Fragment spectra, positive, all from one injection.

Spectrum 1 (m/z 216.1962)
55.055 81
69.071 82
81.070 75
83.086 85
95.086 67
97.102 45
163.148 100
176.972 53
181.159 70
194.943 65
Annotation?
Ion formula C12H26NO2+; adduct and structure open. Confidence 1.00. It comes off at 2.5 min.
Chance of each structure for C12H25NO2 [M+H]+: 12-hydroxydodecanamide, NC(=O)CCCCCCCCCCCO: 0.15; 3-hydroxydodecanamide, CCCCCCCCCC(O)CC(N)=O: 0.07; not listed: 0.78
Annotated peaks: 55.055 = C4H7+ (C8H19NO2 lost); 69.071 = C5H9+ (C7H17NO2 lost); 81.070 = C6H9+ (C6H17NO2 lost); 83.086 = C6H11+ (C6H15NO2 lost); 95.086 = C7H11+ (C5H15NO2 lost); 97.102 = C7H13+ (C5H13NO2 lost); 163.148 = C12H19+ (2 H2O + NH3 lost); 181.159 = C12H21O+ (H2O + NH3 lost)

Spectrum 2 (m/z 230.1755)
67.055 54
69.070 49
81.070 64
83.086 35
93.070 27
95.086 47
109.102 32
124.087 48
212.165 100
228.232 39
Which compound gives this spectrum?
Ion formula C12H24NO3+; adduct and structure open. Confidence 0.99. It comes off at 2.5 min.
Annotated peaks: 67.055 = C5H7+ (C7H17NO3 lost); 69.070 = C5H9+ (C7H15NO3 lost); 81.070 = C6H9+ (C6H15NO3 lost); 83.086 = C6H11+ (C6H13NO3 lost); 93.070 = C7H9+ (C5H15NO3 lost); 95.086 = C7H11+ (C5H13NO3 lost); 109.102 = C8H13+ (C4H11NO3 lost); 212.165 = C12H22NO2+ (H2O lost)

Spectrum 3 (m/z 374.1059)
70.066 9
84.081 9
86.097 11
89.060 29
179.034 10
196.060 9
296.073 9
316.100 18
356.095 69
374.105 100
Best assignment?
Likely formula C13H21NO10 ([M+Na]+, ion C13H21NNaO10+). Confidence 0.78. It comes off at 2.3 min.
Chance of each structure for C13H21NO10 [M+Na]+: 7-O-Acetyl-N-acetylneuraminic acid, CC(=O)NC1C(O)CC(O)(C(=O)O)OC1C(OC(C)=O)C(O)CO: 0.14; N-Acetyl-9-O-acetylneuraminic acid, CC(=O)NC1C(O)CC(O)(C(=O)O)OC1C(O)C(O)COC(C)=O: 0.11; CC(=O)NC1C(O)CC(O)(C(=O)O)OC1C(O)C(CO)OC(C)=O: 0.04; not listed: 0.71
Annotated peaks: 70.066 = C4H8N+; 84.081 = C5H10N+; 86.097 = C5H12N+; 89.060 = C4H9O2+; 179.034 = C9H7O4+ (C4H14NNaO6 lost); 196.060 = C9H10NO4+ (C4H11NaO6 lost); 316.100 = C11H19NNaO8+ (C2H2O2 lost); 356.095 = C13H19NNaO9+ (H2O lost); 374.105 = precursor

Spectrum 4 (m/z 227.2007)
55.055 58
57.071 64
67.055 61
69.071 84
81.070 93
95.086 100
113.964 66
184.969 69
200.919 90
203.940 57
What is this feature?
Likely formula C14H26O2 ([M+H]+, ion C14H27O2+). Confidence 0.95. It comes off at 1.9 min.
Annotated peaks: 55.055 = C4H7+ (C10H20O2 lost); 57.071 = C4H9+ (C10H18O2 lost); 67.055 = C5H7+ (C9H20O2 lost); 69.071 = C5H9+ (C9H18O2 lost); 81.070 = C6H9+ (C8H18O2 lost); 95.086 = C7H11+ (C7H16O2 lost)

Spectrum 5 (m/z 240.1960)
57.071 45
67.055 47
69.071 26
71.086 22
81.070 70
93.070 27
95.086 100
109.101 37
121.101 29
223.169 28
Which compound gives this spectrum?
Ion formula C14H26NO2+; adduct and structure open. Confidence 1.00. It comes off at 2.7 min.
Annotated peaks: 57.071 = C4H9+ (C10H17NO2 lost); 67.055 = C5H7+ (C9H19NO2 lost); 69.071 = C5H9+ (C9H17NO2 lost); 71.086 = C5H11+ (C9H15NO2 lost); 81.070 = C6H9+ (C8H17NO2 lost); 93.070 = C7H9+ (C7H17NO2 lost); 95.086 = C7H11+ (C7H15NO2 lost); 109.101 = C8H13+ (C6H13NO2 lost); 121.101 = C9H13+ (C5H13NO2 lost); 223.169 = C14H23O2+ (NH3 lost)

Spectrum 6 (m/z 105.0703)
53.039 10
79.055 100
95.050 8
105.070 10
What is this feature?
Ion formula C8H9+; adduct and structure open. Confidence 1.00. It comes off at 0.2 min.
Chance of each structure: Styrene, C=Cc1ccccc1 as [M+H]+: 0.30; 4-Ethylphenol, CCc1ccc(O)cc1 as [M+H-H2O]+: 0.05; 2-Phenylethanol, OCCc1ccccc1 as [M+H-H2O]+: 0.04; not listed: 0.61
Annotated peaks: 53.039 = C4H5+ (C4H4 lost); 79.055 = C6H7+ (C2H2 lost); 105.070 = precursor

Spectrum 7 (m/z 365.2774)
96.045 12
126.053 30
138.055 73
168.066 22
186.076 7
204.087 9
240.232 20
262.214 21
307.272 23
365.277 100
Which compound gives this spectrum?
[M+Na]+ of C19H38N2O3: Lauramidopropyl betaine, CCCCCCCCCCCC(=O)NCCC[N+](C)(C)CC(=O)[O-], or an isomer much like it. Confidence 0.94. It comes off at 2.6 min.
Chance of each structure for C19H38N2O3 [M+Na]+: Lauramidopropyl betaine, CCCCCCCCCCCC(=O)NCCC[N+](C)(C)CC(=O)[O-]: 0.94; not listed: 0.06
Annotated peaks: 96.045 = C5H6NO+; 126.053 = C4H9NNaO2+; 138.055 = C7H8NO2+; 240.232 = C15H30NO+ (C4H8NNaO2 lost); 262.214 = C15H29NNaO+ (C4H9NO2 lost); 307.272 = C17H36N2NaO+ (C2H2O2 lost); 365.277 = precursor

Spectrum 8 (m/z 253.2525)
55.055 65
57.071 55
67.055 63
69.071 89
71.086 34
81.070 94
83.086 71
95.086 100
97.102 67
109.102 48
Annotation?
Ion formula C17H33O+; adduct and structure open. Confidence 1.00. It comes off at 0.2 min.
Annotated peaks: 55.055 = C4H7+ (C13H26O lost); 57.071 = C4H9+ (C13H24O lost); 67.055 = C5H7+ (C12H26O lost); 69.071 = C5H9+ (C12H24O lost); 71.086 = C5H11+ (C12H22O lost); 81.070 = C6H9+ (C11H24O lost); 83.086 = C6H11+ (C11H22O lost); 95.086 = C7H11+ (C10H22O lost); 97.102 = C7H13+ (C10H20O lost); 109.102 = C8H13+ (C9H20O lost)

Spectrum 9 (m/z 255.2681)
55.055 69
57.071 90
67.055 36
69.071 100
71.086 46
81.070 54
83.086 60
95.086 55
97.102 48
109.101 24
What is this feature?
Ion formula C17H35O+; adduct and structure open. Confidence 0.95. It comes off at 0.2 min.
Annotated peaks: 55.055 = C4H7+; 57.071 = C4H9+ (C13H26O lost); 67.055 = C5H7+ (C12H28O lost); 69.071 = C5H9+ (C12H26O lost); 71.086 = C5H11+ (C12H24O lost); 81.070 = C6H9+ (C11H26O lost); 83.086 = C6H11+ (C11H24O lost); 95.086 = C7H11+ (C10H24O lost); 97.102 = C7H13+ (C10H22O lost); 109.101 = C8H13+ (C9H22O lost)

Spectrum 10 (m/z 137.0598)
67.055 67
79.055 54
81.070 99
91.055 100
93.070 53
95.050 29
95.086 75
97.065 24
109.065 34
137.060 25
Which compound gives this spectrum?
Ion formula C8H9O2+; adduct and structure open. Confidence 0.98. It comes off at 0.2 min.
Annotated peaks: 67.055 = C5H7+ (C3H2O2 lost); 79.055 = C6H7+ (C2H2O2 lost); 81.070 = C6H9+ (C2O2 lost); 91.055 = C7H7+ (CH2O2 lost); 93.070 = C7H9+ (CO2 lost); 95.050 = C6H7O+ (C2H2O lost); 109.065 = C7H9O+ (CO lost); 137.060 = precursor

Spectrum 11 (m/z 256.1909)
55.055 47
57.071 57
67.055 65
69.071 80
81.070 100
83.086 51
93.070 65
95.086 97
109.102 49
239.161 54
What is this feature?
Ion formula C14H26NO3+; adduct and structure open. Confidence 0.99. It comes off at 2.5 min.
Annotated peaks: 55.055 = C4H7+; 57.071 = C4H9+ (C10H17NO3 lost); 67.055 = C5H7+ (C9H19NO3 lost); 69.071 = C5H9+ (C9H17NO3 lost); 81.070 = C6H9+ (C8H17NO3 lost); 83.086 = C6H11+ (C8H15NO3 lost); 93.070 = C7H9+ (C7H17NO3 lost); 95.086 = C7H11+ (C7H15NO3 lost); 109.102 = C8H13+ (C6H13NO3 lost)

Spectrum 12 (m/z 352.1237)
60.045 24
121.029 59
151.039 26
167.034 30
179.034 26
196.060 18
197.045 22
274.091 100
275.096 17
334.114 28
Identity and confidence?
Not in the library, but it fragments like Aceneuramic acid (CC(=O)NC(C(O)CC(=O)C(=O)O)C(O)C(O)C(O)CO) offset by +42.0106 = +C2H2O. That gives C13H21NO10 ([M+H]+). The link is tentative. It comes off at 1.2 min.
Annotated peaks: 60.045 = C2H6NO+; 121.029 = C7H5O2+; 151.039 = C8H7O3+; 167.034 = C8H7O4+ (C5H15NO6 lost); 179.034 = C9H7O4+ (C4H15NO6 lost); 334.114 = C13H20NO9+ (H2O lost)

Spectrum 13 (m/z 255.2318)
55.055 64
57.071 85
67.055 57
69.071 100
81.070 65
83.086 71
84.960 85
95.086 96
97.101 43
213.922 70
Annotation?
Ion formula C16H31O2+; adduct and structure open. Confidence 1.00. It comes off at 1.2 min.
Annotated peaks: 55.055 = C4H7+; 57.071 = C4H9+ (C12H22O2 lost); 67.055 = C5H7+ (C11H24O2 lost); 69.071 = C5H9+ (C11H22O2 lost); 81.070 = C6H9+ (C10H22O2 lost); 83.086 = C6H11+ (C10H20O2 lost); 95.086 = C7H11+ (C9H20O2 lost); 97.101 = C7H13+ (C9H18O2 lost)

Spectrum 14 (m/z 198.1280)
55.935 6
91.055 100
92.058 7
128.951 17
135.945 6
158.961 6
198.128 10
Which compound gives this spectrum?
Ion formula C14H16N+; adduct and structure open. Class: Benzene and substituted derivatives. Confidence 1.00. It comes off at 2.3 min.
Annotated peaks: 91.055 = C7H7+ (C7H9N lost); 198.128 = precursor

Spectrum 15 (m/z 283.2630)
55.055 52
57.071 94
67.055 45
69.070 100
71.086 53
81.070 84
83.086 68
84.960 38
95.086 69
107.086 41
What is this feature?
Tentative: FA 18:1 (C18H34O2, [M+H]+). Compound class: fatty acid. It comes off at 0.7 min.
Annotated peaks: 55.055 = C4H7+; 57.071 = C4H9+; 67.055 = C5H7+; 69.070 = C5H9+; 71.086 = C5H11+; 81.070 = C6H9+; 83.086 = C6H11+; 95.086 = C7H11+ (C11H24O2 lost); 107.086 = C8H11+ (C10H24O2 lost)

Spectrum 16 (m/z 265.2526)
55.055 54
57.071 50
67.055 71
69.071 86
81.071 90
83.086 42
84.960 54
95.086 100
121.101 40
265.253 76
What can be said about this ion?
Ion formula C18H33O+; adduct and structure open. Class: Fatty Acyls. Confidence 1.00. It comes off at 1.1 min.
Annotated peaks: 55.055 = C4H7+; 57.071 = C4H9+; 67.055 = C5H7+ (C13H26O lost); 69.071 = C5H9+ (C13H24O lost); 81.071 = C6H9+ (C12H24O lost); 83.086 = C6H11+ (C12H22O lost); 95.086 = C7H11+ (C11H22O lost); 121.101 = C9H13+ (C9H20O lost); 265.253 = precursor

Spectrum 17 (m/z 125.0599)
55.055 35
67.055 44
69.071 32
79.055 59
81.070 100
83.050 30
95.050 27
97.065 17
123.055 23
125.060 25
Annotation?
Likely formula C7H8O2 ([M+H]+, ion C7H9O2+). Confidence 0.76. It comes off at 0.1 min.
Chance of each structure for C7H8O2 [M+H]+: Gastrodigenin, OCc1ccc(O)cc1: 0.08; Methylhydroquinone, Cc1cc(O)ccc1O: 0.07; 3-hydroxybenzyl alcohol, OCc1cccc(O)c1: 0.04; Salicyl alcohol, OCc1ccccc1O: 0.03; not listed: 0.78
Annotated peaks: 55.055 = C4H7+ (C3H2O2 lost); 67.055 = C5H7+ (C2H2O2 lost); 69.071 = C5H9+ (C2O2 lost); 79.055 = C6H7+ (CH2O2 lost); 81.070 = C6H9+ (CO2 lost); 83.050 = C5H7O+ (C2H2O lost); 95.050 = C6H7O+ (CH2O lost); 97.065 = C6H9O+ (CO lost); 125.060 = precursor

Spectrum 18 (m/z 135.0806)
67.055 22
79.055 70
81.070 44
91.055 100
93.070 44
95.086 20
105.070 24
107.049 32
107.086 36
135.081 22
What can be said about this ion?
Ion formula C9H11O+; adduct and structure open. Confidence 1.00. It comes off at 0.2 min.
Annotated peaks: 67.055 = C5H7+ (C4H4O lost); 79.055 = C6H7+ (C3H4O lost); 81.070 = C6H9+ (C3H2O lost); 91.055 = C7H7+ (C2H4O lost); 93.070 = C7H9+ (C2H2O lost); 105.070 = C8H9+ (CH2O lost); 107.049 = C7H7O+ (C2H4 lost); 107.086 = C8H11+ (CO lost); 135.081 = precursor

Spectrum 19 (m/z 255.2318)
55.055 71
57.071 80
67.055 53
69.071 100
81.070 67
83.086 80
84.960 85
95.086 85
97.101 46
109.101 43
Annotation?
Ion formula C16H31O2+; adduct and structure open. Class: Fatty Acyls. Confidence 1.00. It comes off at 0.5 min.
Annotated peaks: 55.055 = C4H7+; 57.071 = C4H9+ (C12H22O2 lost); 67.055 = C5H7+ (C11H24O2 lost); 69.071 = C5H9+ (C11H22O2 lost); 81.070 = C6H9+ (C10H22O2 lost); 83.086 = C6H11+ (C10H20O2 lost); 95.086 = C7H11+ (C9H20O2 lost); 97.101 = C7H13+ (C9H18O2 lost); 109.101 = C8H13+ (C8H18O2 lost)

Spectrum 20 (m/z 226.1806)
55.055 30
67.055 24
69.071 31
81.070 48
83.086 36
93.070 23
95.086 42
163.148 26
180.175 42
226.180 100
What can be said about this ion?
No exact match. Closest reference: FA 13:1;O2 ([M+H-H2O]+ 227.1642), shifted by -0.9840 (+HN -O). That gives C13H24NO2+. Probably O replaced by NH (such as acid to amide); the site is not known. Treat the relationship as a lead only. It comes off at 2.5 min.
Annotated peaks: 55.055 = C4H7+ (C9H17NO2 lost); 67.055 = C5H7+ (C8H17NO2 lost); 69.071 = C5H9+ (C8H15NO2 lost); 81.070 = C6H9+ (C7H15NO2 lost); 83.086 = C6H11+ (C7H13NO2 lost); 93.070 = C7H9+ (C6H15NO2 lost); 95.086 = C7H11+ (C6H13NO2 lost); 163.148 = C12H19+ (CH5NO2 lost); 180.175 = C12H22N+ (CH2O2 lost); 226.180 = precursor

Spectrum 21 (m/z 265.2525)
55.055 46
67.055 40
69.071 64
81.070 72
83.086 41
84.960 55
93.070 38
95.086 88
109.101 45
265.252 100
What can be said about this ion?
Ion formula C18H33O+; adduct and structure open. Class: Fatty Acyls. Confidence 1.00. It comes off at 1.5 min.
Annotated peaks: 55.055 = C4H7+; 67.055 = C5H7+ (C13H26O lost); 69.071 = C5H9+ (C13H24O lost); 81.070 = C6H9+ (C12H24O lost); 83.086 = C6H11+ (C12H22O lost); 93.070 = C7H9+ (C11H24O lost); 95.086 = C7H11+ (C11H22O lost); 109.101 = C8H13+ (C10H20O lost); 265.252 = precursor

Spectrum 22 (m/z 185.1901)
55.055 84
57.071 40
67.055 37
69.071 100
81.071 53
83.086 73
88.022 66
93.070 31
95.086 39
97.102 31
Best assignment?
Likely formula C12H24O ([M+H]+, ion C12H25O+). Confidence 0.96. It comes off at 0.2 min.
Annotated peaks: 55.055 = C4H7+ (C8H18O lost); 57.071 = C4H9+ (C8H16O lost); 67.055 = C5H7+ (C7H18O lost); 69.071 = C5H9+ (C7H16O lost); 81.071 = C6H9+ (C6H16O lost); 83.086 = C6H11+ (C6H14O lost); 95.086 = C7H11+ (C5H14O lost); 97.102 = C7H13+ (C5H12O lost)

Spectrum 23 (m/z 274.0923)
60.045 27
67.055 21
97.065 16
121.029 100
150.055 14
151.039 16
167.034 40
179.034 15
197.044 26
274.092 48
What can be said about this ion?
Ion formula C11H16NO7+; adduct and structure open. Class: Organooxygen compounds. Confidence 1.00. It comes off at 2.5 min.
Annotated peaks: 60.045 = C2H6NO+; 67.055 = C5H7+; 97.065 = C6H9O+ (C5H7NO6 lost); 121.029 = C7H5O2+ (C4H11NO5 lost); 150.055 = C8H8NO2+ (C3H8O5 lost); 151.039 = C8H7O3+ (C3H9NO4 lost); 167.034 = C8H7O4+ (C3H9NO3 lost); 179.034 = C9H7O4+ (C2H9NO3 lost); 197.044 = C9H9O5+ (C2H7NO2 lost); 274.092 = precursor

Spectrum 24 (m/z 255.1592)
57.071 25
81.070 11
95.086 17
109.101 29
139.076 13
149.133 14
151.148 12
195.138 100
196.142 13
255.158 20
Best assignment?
Ion formula C14H23O4+; adduct and structure open. Confidence 0.99. It comes off at 2.7 min.
Annotated peaks: 57.071 = C4H9+ (C10H14O4 lost); 81.070 = C6H9+ (C8H14O4 lost); 95.086 = C7H11+ (C7H12O4 lost); 109.101 = C8H13+ (C6H10O4 lost); 139.076 = C8H11O2+ (C6H12O2 lost); 149.133 = C11H17+ (C3H6O4 lost); 151.148 = C11H19+ (C3H4O4 lost); 195.138 = C12H19O2+ (C2H4O2 lost); 255.158 = precursor

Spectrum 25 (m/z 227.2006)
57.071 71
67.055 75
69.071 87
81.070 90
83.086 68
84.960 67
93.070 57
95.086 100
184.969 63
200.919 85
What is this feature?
Likely formula C14H26O2 ([M+H]+, ion C14H27O2+). Confidence 0.95. It comes off at 0.8 min.
Annotated peaks: 57.071 = C4H9+ (C10H18O2 lost); 67.055 = C5H7+ (C9H20O2 lost); 69.071 = C5H9+ (C9H18O2 lost); 81.070 = C6H9+ (C8H18O2 lost); 83.086 = C6H11+ (C8H16O2 lost); 93.070 = C7H9+ (C7H18O2 lost); 95.086 = C7H11+ (C7H16O2 lost)

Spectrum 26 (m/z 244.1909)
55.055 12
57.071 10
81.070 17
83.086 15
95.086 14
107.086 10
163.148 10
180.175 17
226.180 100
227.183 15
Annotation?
Likely formula C13H25NO3 ([M+H]+, ion C13H26NO3+). Class: Fatty Acyls. Confidence 0.97. It comes off at 2.5 min.
Chance of each structure for C13H25NO3 [M+H]+: 13-amino-13-oxotridecanoic acid, NC(=O)CCCCCCCCCCCC(=O)O (in silico): 0.21; not listed: 0.79
Annotated peaks: 55.055 = C4H7+ (C9H19NO3 lost); 57.071 = C4H9+ (C9H17NO3 lost); 81.070 = C6H9+ (C7H17NO3 lost); 83.086 = C6H11+ (C7H15NO3 lost); 95.086 = C7H11+ (C6H15NO3 lost); 107.086 = C8H11+ (C5H15NO3 lost); 163.148 = C12H19+ (CH7NO3 lost); 180.175 = C12H22N+ (CH2O2 + H2O lost); 226.180 = C13H24NO2+ (H2O lost)

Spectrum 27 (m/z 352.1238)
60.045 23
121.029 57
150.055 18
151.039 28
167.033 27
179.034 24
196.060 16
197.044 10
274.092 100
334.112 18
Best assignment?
Level 3: related to the [M+H]+ ion of Aceneuramic acid, CC(=O)NC(C(O)CC(=O)C(=O)O)C(O)C(O)C(O)CO, with +C2H2O (+42.0106 Da). Ion C13H22NO10+, neutral C13H21NO10. Probably an acetyl group added; the site is not known. The formula is firmer than the structure. It comes off at 0.8 min.
Annotated peaks: 60.045 = C2H6NO+; 121.029 = C7H5O2+; 150.055 = C8H8NO2+; 151.039 = C8H7O3+; 179.034 = C9H7O4+ (C4H15NO6 lost); 274.092 = C11H16NO7+ (C2H6O3 lost)

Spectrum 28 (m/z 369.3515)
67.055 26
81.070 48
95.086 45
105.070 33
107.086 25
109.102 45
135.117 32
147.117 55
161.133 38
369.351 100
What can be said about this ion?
Ion formula C27H45+; adduct and structure open. Class: Steroids and steroid derivatives. Confidence 1.00. It comes off at 0.7 min.
Annotated peaks: 67.055 = C5H7+; 81.070 = C6H9+; 95.086 = C7H11+; 105.070 = C8H9+; 107.086 = C8H11+; 109.102 = C8H13+; 135.117 = C10H15+; 147.117 = C11H15+; 161.133 = C12H17+; 369.351 = precursor

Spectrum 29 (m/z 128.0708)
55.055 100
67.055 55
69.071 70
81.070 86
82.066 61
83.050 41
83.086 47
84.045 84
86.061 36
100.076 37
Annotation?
Ion formula probably C6H10NO2+. Confidence 0.78. It comes off at 0.2 min.
Annotated peaks: 55.055 = C4H7+ (C2H3NO2 lost); 67.055 = C5H7+ (CH3NO2 lost); 69.071 = C5H9+ (CHNO2 lost); 82.066 = C5H8N+ (CH2O2 lost); 83.050 = C5H7O+ (CH3NO lost); 84.045 = C4H6NO+ (C2H4O lost); 86.061 = C4H8NO+ (C2H2O lost); 100.076 = C5H10NO+ (CO lost)

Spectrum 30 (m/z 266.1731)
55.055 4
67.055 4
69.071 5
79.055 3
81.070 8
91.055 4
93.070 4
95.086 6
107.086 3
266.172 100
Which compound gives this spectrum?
Ion formula C13H25NNaO3+; adduct and structure open. Another ion of the same compound would help confirm this. Confidence 0.95. It comes off at 2.5 min.
Annotated peaks: 55.055 = C4H7+; 67.055 = C5H7+ (C8H18NNaO3 lost); 69.071 = C5H9+ (C8H16NNaO3 lost); 79.055 = C6H7+ (C7H18NNaO3 lost); 81.070 = C6H9+ (C7H16NNaO3 lost); 91.055 = C7H7+ (C6H18NNaO3 lost); 93.070 = C7H9+ (C6H16NNaO3 lost); 95.086 = C7H11+ (C6H14NNaO3 lost); 107.086 = C8H11+ (C5H14NNaO3 lost); 266.172 = precursor

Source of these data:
Instrument: Q Exactive
Sample metadata: run type: blank; method: C8 column, positive mode, Q Exactive
Study: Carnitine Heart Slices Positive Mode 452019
